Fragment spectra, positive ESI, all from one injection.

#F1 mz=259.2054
105.069;80 = C8H9+ (loss of C10H18O),117.069;100 = C9H9+ (loss of C9H18O),119.085;51 = C9H11+ (loss of C9H16O),128.036;33,128.060;35,131.085;40 = C10H11+ (loss of C8H16O),139.861;21,159.114;25,172.084;37,187.038;20
Ion formula C18H27O+; adduct and structure open. RT 9.2 min.

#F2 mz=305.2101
103.055;42 = C8H7+,104.062;40,105.069;93 = C8H9+,107.085;100 = C8H11+ (loss of C11H18O3),111.042;35 = C6H7O2+ (loss of C13H22O),117.069;51 = C9H9+ (loss of C10H20O3),131.086;41 = C10H11+ (loss of C9H18O3),145.098;62,155.087;44,181.073;49
Ion formula C19H29O3+; adduct and structure open. RT 9.3 min.
Structure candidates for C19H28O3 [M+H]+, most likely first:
23% 6beta-hydroxytestosterone, CC12CCC(=O)C=C1C(O)CC1C2CCC2(C)C(O)CCC12
5% CC1C=CC2=CCCCCC2C1CCC1CC(O)CC(=O)O1
5% CC12CCC(=O)C=C1CC(O)C1C2CCC2(C)C(O)CCC12
67% not listed

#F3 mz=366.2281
105.070;67 = C8H9+,109.065;76 = C7H9O+,117.068;40 = C9H9+,134.095;42,143.087;49,145.101;100 = C11H13+,155.083;39,159.079;52 = C11H11O+,159.115;69,173.096;94 = C12H13O+ (loss of C8H19NO4)
Ion formula C20H32NO5+; adduct and structure open. RT 9.3 min.

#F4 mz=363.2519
105.069;85 = C8H9+,107.083;50,119.084;87 = C9H11+,122.071;43,123.078;45,133.100;100 = C10H13+,135.079;70 = C9H11O+,146.111;48,166.020;41,175.114;41
Ion formula C22H35O4+; adduct and structure open. RT 9.9 min.

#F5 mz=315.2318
105.069;42 = C8H9+,109.065;100 = C7H9O+,117.067;18,120.048;27,121.065;21 = C8H9O+ (loss of C13H22O),121.100;15 = C9H13+ (loss of C12H18O2),133.100;18 = C10H13+ (loss of C11H18O2),147.078;21,156.088;19,182.109;28
Ion formula C21H31O2+; adduct and structure open. Class: Steroids and steroid derivatives. RT 10.3 min.
Structure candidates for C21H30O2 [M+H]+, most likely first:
10% C=C1CC2(C)C(=CC1=O)CCC1C2CCC2(C)C1CCC2(C)O
8% Vinyltestosterone, C=CC1(O)CCC2C3CCC4=CC(=O)CCC4(C)C3CCC21C
5% progesterone, CC(=O)C1CCC2C3CCC4=CC(=O)CCC4(C)C3CCC12C
4% C=C1CC2C3CCC4=CC(=O)CCC4C3CCC2(CC)C1(C)O
73% not listed

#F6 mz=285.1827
105.070;100 = C8H9+ (loss of C9H17NaO2),107.085;23 = C8H11+ (loss of C9H15NaO2),128.060;23,143.085;18 = C11H11+ (loss of C6H15NaO2),146.065;30,155.084;40 = C12H11+ (loss of C5H15NaO2),165.099;22,169.102;48,181.102;28,199.040;22
Ion formula C17H26NaO2+; adduct and structure open. This ion alone may not settle the call. RT 10.5 min.

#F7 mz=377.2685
105.070;98 = C8H9+,107.084;100 = C8H11+,119.084;77 = C9H11+,125.097;38 = C8H13O+,133.100;40 = C10H13+,135.082;53,145.102;60 = C11H13+,147.081;35 = C10H11O+,157.100;36 = C12H13+,167.086;39 = C13H11+
Ion formula C23H37O4+; adduct and structure open. RT 10.5 min.

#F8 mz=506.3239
104.107;100 = C5H14NO+,105.070;37 = C8H9+,107.085;43 = C8H11+,121.102;45 = C9H13+,133.100;27 = C10H13+,147.116;36 = C11H15+,149.094;27 = C10H13O+,149.132;24 = C11H17+,168.093;24,184.072;100 = C5H15NO4P+
Fragments are those of a lysophosphatidylcholine. Mass fits LPC 17:2, C25H48NO7P, as [M+H]+. The chain is known only by its carbons and double bonds. RT 10.7 min.

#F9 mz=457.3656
107.085;100 = C8H11+,108.087;20,109.101;56 = C8H13+,119.084;29 = C9H11+,133.101;30 = C10H13+,135.080;20 = C9H11O+,145.102;33 = C11H13+,191.145;21,277.137;22,304.178;22
Ion formula C30H49O3+; adduct and structure open. RT 10.8 min.

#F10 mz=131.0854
102.047;6,103.049;4,104.058;9,105.070;13 = C8H9+ (loss of C2H2),115.054;100 = C9H7+ (loss of CH4)
Ion formula C10H11+; adduct and structure open. RT 10.9 min.

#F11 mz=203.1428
105.070;100 = C8H9+ (loss of C6H10O),107.085;22 = C8H11+ (loss of C6H8O),115.054;67 = C9H7+ (loss of C5H12O),116.059;42,128.060;32,129.068;57 = C10H9+ (loss of C4H10O),130.075;44,181.070;5
Ion formula C14H19O+; adduct and structure open. RT 10.9 min.

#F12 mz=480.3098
104.106;100 = C5H14NO+,107.084;94 = C8H11+,109.099;41 = C8H13+,116.066;37,133.100;81 = C10H13+,175.108;31,184.072;68 = C5H15NO4P+,217.080;33,311.260;38,365.283;38
Fragments are those of a lysophosphatidylcholine. Mass fits LPC 15:1, C23H46NO7P, as [M+H]+. RT 11.0 min.

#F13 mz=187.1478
100.958;5,105.069;28 = C8H9+ (loss of C6H10),115.052;15,128.061;62,129.070;100 = C10H9+ (loss of C4H10),141.070;21,142.077;17,143.085;37 = C11H11+ (loss of C3H8),145.104;7,158.081;21
Ion formula C14H19+; adduct and structure open. RT 11.2 min.

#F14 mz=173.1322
103.055;13 = C8H7+ (loss of C5H10),115.054;100 = C9H7+ (loss of C4H10),116.062;57,127.054;37,128.061;55,129.071;36,131.086;8 = C10H11+ (loss of C3H6),143.085;15 = C11H11+ (loss of C2H6),145.102;31 = C11H13+ (loss of C2H4),156.092;13
Ion formula probably C13H17+. RT 11.3 min.

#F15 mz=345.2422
103.054;78 = C8H7+,104.057;46,105.070;100 = C8H9+,109.065;59 = C7H9O+,119.049;94 = C8H7O+,119.085;44 = C9H11+,120.052;53,121.065;45 = C8H9O+,122.068;42,258.082;49
Ion formula C22H33O3+; adduct and structure open. RT 11.3 min.
Structure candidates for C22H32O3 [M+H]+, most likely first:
12% Metenolone acetate, CC(=O)OC1CCC2C3CCC4CC(=O)C=C(C)C4(C)C3CCC12C
88% not listed

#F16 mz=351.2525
105.070;100 = C8H9+,107.085;72 = C8H11+,112.991;25,117.055;55 = C5H9O3+,123.078;60,131.086;70 = C10H11+,133.100;26 = C10H13+,135.118;49,143.087;60,273.089;27
Likely formula C21H34O4 ([M+H]+, ion C21H35O4+). Class: Steroids and steroid derivatives. RT 11.5 min.
Structure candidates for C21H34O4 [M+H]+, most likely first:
47% Pregnanetriolone, CC(O)C1(O)CCC2C3CCC4CC(O)CCC4(C)C3C(=O)CC21C
7% Tetrahydrodeoxycortisol, CC12CCC(O)CC1CCC1C2CCC2(C)C1CCC2(O)C(=O)CO
46% not listed

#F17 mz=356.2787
101.058;22 = C5H9O2+,107.085;28 = C8H11+,108.089;23,109.098;38,119.085;48 = C9H11+,121.065;100 = C8H9O+,121.099;33 = C9H13+,137.095;24 = C9H13O+,151.080;30,242.127;32
Ion formula C20H38NO4+; adduct and structure open. RT 11.8 min.

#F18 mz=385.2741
105.069;100 = C8H9+,107.085;60 = C8H11+,109.101;27 = C8H13+,119.084;53 = C9H11+,121.100;52 = C9H13+,130.086;26,131.086;35 = C10H11+,133.100;35 = C10H13+,143.085;51 = C11H11+,157.100;33 = C12H13+
Ion formula C25H37O3+; adduct and structure open. RT 12.8 min.

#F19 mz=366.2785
105.069;10 = C8H9+,121.100;9 = C9H13+,143.068;9,173.083;64,186.091;100 = C12H12NO+ (loss of C13H24),187.097;16,200.106;33 = C13H14NO+ (loss of C12H22),228.139;13 = C15H18NO+ (loss of C10H18),268.171;17 = C18H22NO+ (loss of C7H14),366.276;31 = precursor
Likely formula C25H35NO ([M+H]+, ion C25H36NO+). Class: Quinolines and derivatives. RT 13.0 min.
Structure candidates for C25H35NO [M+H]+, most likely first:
49% 1-methyl-2-[(6Z,9Z)-pentadeca-6,9-dienyl]quinolin-4-one, CCCCCC=CCC=CCCCCCc1cc(=O)c2ccccc2n1C
51% not listed

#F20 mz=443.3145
105.070;29 = C8H9+,107.085;100 = C8H11+,109.064;23 = C7H9O+,109.101;79 = C8H13+,119.084;51 = C9H11+,121.100;99 = C9H13+,131.086;39 = C10H11+,135.116;37 = C10H15+,159.116;19 = C12H15+,189.091;25
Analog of Orbifomitellic acid (CC(C)=CCCC(C)C1CCC2(C)C3=C(CCC12C)C1(C)CCC(O)C(C)(C(=O)O)C1CC3=O); mass difference -28.0313, -C2H4. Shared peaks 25, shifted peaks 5. So [M+H]+ of C28H42O4. Treat the relationship as a lead only. RT 13.1 min.

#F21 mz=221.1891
103.054;30 = C8H7+ (loss of C7H18O),104.059;15,105.070;100 = C8H9+ (loss of C7H16O),107.085;22 = C8H11+ (loss of C7H14O),109.063;15 = C7H9O+ (loss of C8H16),119.084;52 = C9H11+ (loss of C6H14O),129.071;13,133.099;17,159.117;12 = C12H15+ (loss of C3H10O),173.129;20
Ion formula C15H25O+; adduct and structure open. RT 13.2 min.

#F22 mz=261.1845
105.069;100 = C8H9+ (loss of C9H16O2),107.085;29 = C8H11+ (loss of C9H14O2),109.101;23 = C8H13+ (loss of C9H12O2),119.085;43 = C9H11+ (loss of C8H14O2),131.083;17,133.101;25 = C10H13+ (loss of C7H12O2),143.085;19 = C11H11+ (loss of C6H14O2),144.093;20,145.100;48 = C11H13+ (loss of C6H12O2),215.178;22 = C16H23+ (loss of CH2O2)
Ion formula C17H25O2+; adduct and structure open. RT 13.2 min.

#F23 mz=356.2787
107.046;51,109.101;100 = C8H13+,119.084;86 = C9H11+,131.086;46 = C10H11+,137.095;72 = C9H13O+,147.114;41,149.131;73 = C11H17+,151.111;75 = C10H15O+,179.143;32 = C12H19O+ (loss of C8H19NO3),217.103;33
Ion formula C20H38NO4+; adduct and structure open. RT 13.4 min.

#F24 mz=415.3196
107.084;100 = C8H11+,119.084;39 = C9H11+,121.102;77 = C9H13+,122.102;36,123.118;33 = C9H15+,131.086;43 = C10H11+,133.065;37 = C9H9O+,147.116;36 = C11H15+,163.110;33 = C11H15O+,187.147;38 = C14H19+
Ion formula C27H43O3+; adduct and structure open. RT 13.5 min.

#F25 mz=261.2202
103.057;45,105.069;100 = C8H9+ (loss of C10H20O),107.085;96 = C8H11+ (loss of C10H18O),117.068;51,119.085;96 = C9H11+ (loss of C9H18O),128.062;22,131.086;23 = C10H11+ (loss of C8H18O),145.102;31 = C11H13+ (loss of C7H16O),147.116;22 = C11H15+ (loss of C7H14O),157.100;40
Ion formula C18H29O+; adduct and structure open. RT 13.7 min.

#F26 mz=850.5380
113.095;7 = C7H13O+,133.099;12 = C10H13+,138.088;9,184.073;15 = C5H15NO4P+,287.186;8 = C15H27O5+,313.272;10 = C19H37O3+,335.255;8 = C21H35O3+,522.300;10,716.436;7 = C44H63NO5P+ (loss of C6H14O3),850.536;100 = precursor
[M+H]+ of PC 42:12, C50H76NO8P (rule-based lipid annotation). RT 13.8 min.

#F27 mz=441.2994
105.070;63 = C8H9+,107.085;97 = C8H11+,109.101;100 = C8H13+,117.070;31 = C9H9+,119.085;64 = C9H11+,121.100;56 = C9H13+,123.117;37 = C9H15+,159.118;31,161.095;33 = C11H13O+,175.149;44 = C13H19+
Level 3: related to the [M+H]+ ion of Orbifomitellic acid, CC(C)=CCCC(C)C1CCC2(C)C3=C(CCC12C)C1(C)CCC(O)C(C)(C(=O)O)C1CC3=O, with -C2H6 (-30.0470 Da). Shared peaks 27, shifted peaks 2. That gives C28H40O4 ([M+H]+). The link is tentative. RT 14.6 min.

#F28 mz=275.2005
103.053;50 = C8H7+ (loss of C10H20O2),105.069;100 = C8H9+ (loss of C10H18O2),107.085;30 = C8H11+ (loss of C10H16O2),109.065;21 = C7H9O+ (loss of C11H18O),117.069;51 = C9H9+ (loss of C9H18O2),133.100;34 = C10H13+ (loss of C8H14O2),147.091;20,159.078;22,216.096;33,230.109;25
Ion formula C18H27O2+; adduct and structure open. RT 15.1 min.
Structure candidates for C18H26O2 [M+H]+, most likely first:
37% Empenthrin, C#CC(OC(=O)C1C(C=C(C)C)C1(C)C)C(C)=CCC
23% Cinmethylin, Cc1ccccc1COC1CC2(C(C)C)CCC1(C)O2
40% not listed

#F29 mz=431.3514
109.101;100 = C8H13+,119.085;56 = C9H11+,121.101;26 = C9H13+,123.117;31 = C9H15+,133.101;73 = C10H13+,134.104;20,145.099;44,147.118;61,157.100;24 = C12H13+,159.117;35 = C12H15+
Ion formula C28H47O3+; adduct and structure open. RT 15.4 min.

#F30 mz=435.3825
105.066;15,121.101;38 = C9H13+,133.100;36 = C10H13+,143.085;20 = C11H11+,163.076;50 = C10H11O2+,165.089;23,167.095;16,192.114;60,253.157;15,417.373;100 = C28H49O2+ (loss of H2O)
Ion formula probably C28H51O3+. RT 16.6 min.

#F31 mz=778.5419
109.063;48 = C7H9O+,123.116;23 = C9H15+,135.082;25,135.118;25,159.117;37 = C12H15+,184.073;100 = C5H15NO4P+,189.091;25 = C12H13O2+,299.161;23,742.542;15,778.540;36 = precursor
[M+H]+ of PC 36:6, C44H76NO8P (rule-based lipid annotation). RT 16.9 min.

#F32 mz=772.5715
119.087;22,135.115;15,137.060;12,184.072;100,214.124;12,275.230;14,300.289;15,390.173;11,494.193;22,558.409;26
Unassigned. RT 17.0 min.

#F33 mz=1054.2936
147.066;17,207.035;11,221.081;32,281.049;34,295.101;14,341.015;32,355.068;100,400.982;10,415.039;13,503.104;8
Not annotated. RT 19.4 min.

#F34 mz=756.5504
113.091;10,123.040;50,125.096;8 = C8H13O+,151.071;17,173.096;12 = C12H13O+,184.072;100 = C5H15NO4P+,189.163;14 = C14H21+,245.152;10 = C16H21O2+,248.236;6 = C17H30N+,499.368;8
Level 3: PC 34:3 | C42H78NO8P | [M+H]+. RT 19.4 min.

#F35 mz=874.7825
111.115;40 = C8H15+,123.116;27 = C9H15+,137.133;30 = C10H17+,151.148;25 = C11H19+,171.096;29,175.145;42,575.504;53 = C37H67O4+,577.514;100 = C37H69O4+,601.519;55 = C39H69O4+,763.738;35
Ion formula C55H104NO6+; adduct and structure open. Class: Glycerolipids. RT 20.7 min.

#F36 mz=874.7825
109.100;49 = C8H13+,119.087;24,239.234;29,263.233;30,277.214;22 = C18H29O2+,423.232;23,575.499;75 = C37H67O4+,577.518;95 = C37H69O4+,601.520;100 = C39H69O4+,622.947;24
Level 3: TG 52:3 | C55H100O6 | [M+NH4]+. Only the total of carbons and double bonds is known. RT 21.1 min.

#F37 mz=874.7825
102.090;23,107.085;35 = C8H11+,123.118;66 = C9H15+,160.985;21,265.252;92 = C18H33O+,311.261;36,575.500;100 = C37H67O4+,577.515;61 = C37H69O4+,601.518;58 = C39H69O4+,816.674;30
Ion formula C55H104NO6+; adduct and structure open. Class: Glycerolipids. RT 21.9 min.

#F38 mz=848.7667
109.100;52 = C8H13+,113.091;13,137.131;67 = C10H17+,153.164;25 = C11H21+,278.215;17,313.277;16,349.235;16 = C21H33O4+,551.496;42,575.506;100 = C37H67O4+,597.483;33
Level 3: TG 50:2 | C53H98O6 | [M+NH4]+. RT 22.4 min.

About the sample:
Species: Oldenlandia diffusa
MS platform: 6545 Q-TOF LC/MS
Preparation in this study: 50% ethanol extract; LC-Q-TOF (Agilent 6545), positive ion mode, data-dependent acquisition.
Extract: 50% ethanol
Material: herbal medicine (traditional Chinese medicine) extract
Study: TCM BHSSC 50% EtOH extract Positive ion data
Keywords: TCM, 50% EtOH extract
